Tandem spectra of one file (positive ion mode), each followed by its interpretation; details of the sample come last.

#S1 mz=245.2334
84.9600(14) 86.0966(24) 100.0757(98) [C5H10NO+ (loss of C7H19N3)] 112.1122(83) [C7H14N+ (loss of C5H15N3O)] 120.0809(17) 129.1387(100) [C7H17N2+ (loss of C5H12N2O)]
171.1493(80) [C9H19N2O+ (loss of C3H10N2)] 230.9295(15) 234.9516(40) 245.2331(39) [precursor]
What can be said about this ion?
C12H28N4O, [M+H]+: N1-acetylspermine or an isomer (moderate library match). CC(O)=NCCCNCCCCNCCCN. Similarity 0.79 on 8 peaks. It comes off at 39 s.

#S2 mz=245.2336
86.0965(27) 100.0757(94) [C5H10NO+ (loss of C7H19N3)] 112.1121(78) [C7H14N+ (loss of C5H15N3O)] 120.0808(19) 129.1386(100) [C7H17N2+ (loss of C5H12N2O)] 171.1493(76) [C9H19N2O+ (loss of C3H10N2)]
221.9262(15) 230.9305(16) 234.9516(44) 245.2338(37) [precursor]
Identity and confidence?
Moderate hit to N1-acetylspermine, CC(O)=NCCCNCCCCNCCCN; C12H28N4O as [M+H]+. The formula is firmer than the structure. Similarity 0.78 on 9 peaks. It comes off at 65 s.

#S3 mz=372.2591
73.0286(8) [C3H5O2+] 89.0597(100) [C4H9O2+] 90.0630(5) 133.0859(65) [C6H13O3+] 134.0892(5) 177.1120(16) [C8H17O4+ (loss of C8H21NO4)]
327.2013(26) [C14H31O8+ (loss of C2H7N)] 330.9209(10) 348.9327(4) 354.8951(6)
Annotation?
Likely formula C16H34O8 ([M+NH4]+, ion C16H38NO8+). (p = 0.97). It comes off at 112 s.
Ranked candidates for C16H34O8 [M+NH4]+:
  CCOCCOCCOCCOCCOCCOCCOCCO: 30%
  other: 70%

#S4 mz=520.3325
87.0441(9) [C4H7O2+] 89.0597(100) [C4H9O2+] 107.0703(2) 131.0703(3) [C6H11O3+] 133.0859(61) [C6H13O3+] 177.1121(15) [C8H17O4+]
221.1386(2) [C10H21O5+] 447.3472(3) 503.3056(4) [C22H47O12+ (loss of NH3)]
Identity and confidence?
C22H46O12, seen as [M+NH4]+. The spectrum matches undecaethylene glycol, OCCOCCOCCOCCOCCOCCOCCOCCOCCOCCOCCO (MSI level 2). It comes off at 118 s.

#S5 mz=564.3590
73.0650(2) [C4H9O+] 87.0441(9) [C4H7O2+] 89.0598(100) [C4H9O2+] 131.0701(3) [C6H11O3+] 133.0859(57) [C6H13O3+] 177.1122(15) [C8H17O4+]
447.3453(2) 547.3304(2) [C24H51O13+ (loss of NH3)]
What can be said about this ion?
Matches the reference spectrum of dodecaethylene glycol. Formula C24H50O13, ion [M+NH4]+, structure OCCOCCOCCOCCOCCOCCOCCOCCOCCOCCOCCOCCO. It comes off at 119 s.

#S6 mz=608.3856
87.0442(12) [C4H7O2+] 89.0598(100) [C4H9O2+] 90.0630(2) 107.0702(4) 131.0704(4) 133.0860(56) [C6H13O3+]
177.1121(15) [C8H17O4+] 447.3464(3)
Best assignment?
Level 3: C26H54O14 | [M+NH4]+ | HO-PEG13-OH or isomer | OCCOCCOCCOCCOCCOCCOCCOCCOCCOCCOCCOCCOCCO. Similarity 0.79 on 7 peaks. It comes off at 120 s.

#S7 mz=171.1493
72.0447(49) [C3H6NO+ (loss of C6H13N)] 89.0710(71) [C3H9N2O+ (loss of C6H10)] 97.0076(22) 100.1120(74) [C6H14N+ (loss of C3H5NO)] 112.0757(19) [C6H10NO+ (loss of C3H9N)] 112.1122(23) [C7H14N+ (loss of C2H5NO)]
126.0912(25) [C7H12NO+ (loss of C2H7N)] 148.0186(24) 154.1227(50) [C9H16NO+ (loss of NH3)] 171.1492(100) [precursor]
What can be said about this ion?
Likely formula C9H18N2O ([M+H]+, ion C9H19N2O+). (p = 0.85). It comes off at 144 s.

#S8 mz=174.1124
72.0810(20) [C4H10N+ (loss of C4H6O3)] 86.0965(100) [C5H12N+ (loss of C3H4O3)] 87.0442(28) [C4H7O2+ (loss of C4H9NO)] 100.0758(53) [C5H10NO+ (loss of C3H6O2)] 114.0914(48) [C6H12NO+ (loss of C2H4O2)] 128.1070(75) [C7H14NO+ (loss of CH2O2)]
128.1437(29) 131.1179(29) 156.1020(26) [C8H14NO2+ (loss of H2O)] 174.1123(39) [precursor]
What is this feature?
Likely formula C8H15NO3 ([M+H]+, ion C8H16NO3+). (p = 0.99). It comes off at 147 s.
Ranked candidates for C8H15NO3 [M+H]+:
  N-acetyl-l-leucine, CC(=O)NC(CC(C)C)C(=O)O: 30%
  N-Acetyl-allo-isoleucine, CCC(C)C(NC(C)=O)C(=O)O: 7%
  N-acetyl-d-norleucine, CCCCC(NC(C)=O)C(=O)O: 4%
  other: 59%

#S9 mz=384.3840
57.0705(12) [C4H9+] 81.0700(19) [C6H9+] 93.0701(11) [C7H9+] 95.0855(9) [C7H11+] 102.0912(36) [C5H12NO+] 109.0648(9) [C7H9O+]
202.1074(18) 366.3731(100) [C24H48NO+ (loss of H2O)] 367.3782(10) 384.3838(60) [precursor]
Which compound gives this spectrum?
Tentative composition C24H50NO2+. (p = 0.85). It comes off at 150 s.

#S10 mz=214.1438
88.0757(11) [C4H10NO+ (loss of C7H10O2)] 98.0597(5) [C5H8NO+ (loss of C6H12O2)] 111.0444(5) [C6H7O2+ (loss of C5H13NO)] 126.0551(23) [C6H8NO2+ (loss of C5H12O)] 149.9407(11) 168.0656(9)
168.1384(10) [C10H18NO+ (loss of CH2O2)] 196.0969(12) 196.1335(17) [C11H18NO2+ (loss of H2O)] 214.1438(100) [precursor]
Which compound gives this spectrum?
Ion formula C11H20NO3+; adduct and structure open. (p = 0.99). It comes off at 151 s.

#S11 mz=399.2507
55.0547(27) [C4H7+] 57.0704(66) [C4H9+] 59.0495(6) [C3H7O+] 83.0856(31) [C6H11+] 89.0598(12) [C4H9O2+] 98.9842(18) [H4O4P+]
101.0962(51) [C6H13O+] 143.0103(14) [C2H8O5P+] 199.0730(100) [C6H16O5P+] 299.1607(34) [C12H28O6P+ (loss of C6H12O)]
Identity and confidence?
Tri(butoxyethyl)phosphate, CCCCOCCOP(=O)(OCCOCCCC)OCCOCCCC or a close isomer (C18H39O7P, [M+H]+). Class: Organic phosphoric acids and derivatives. (p = 0.96). It comes off at 153 s.
Ranked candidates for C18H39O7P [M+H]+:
  Tri(butoxyethyl)phosphate, CCCCOCCOP(=O)(OCCOCCCC)OCCOCCCC: 48%
  other: 52%

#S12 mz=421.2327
57.0704(2) [C4H9+] 111.9047(1) 146.9819(38) [C2H5NaO4P+] 203.0456(6) 221.0544(11) [C6H15NaO5P+] 227.2008(19) [C14H27O2+ (loss of C4H12NaO5P)]
255.2329(2) [C16H31O2+ (loss of C2H8NaO5P)] 321.1434(32) [C12H27NaO6P+ (loss of C6H12O)] 322.1466(1) 421.2350(100) [precursor]
Annotation?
Likely formula C18H39O7P ([M+Na]+, ion C18H39NaO7P+). (p = 0.97). It comes off at 153 s.

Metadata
Acquired on: Q Exactive
Study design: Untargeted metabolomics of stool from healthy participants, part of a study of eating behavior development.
Run type: blank
Method: C18 RP-UHPLC, Q Exactive, positive mode
Title: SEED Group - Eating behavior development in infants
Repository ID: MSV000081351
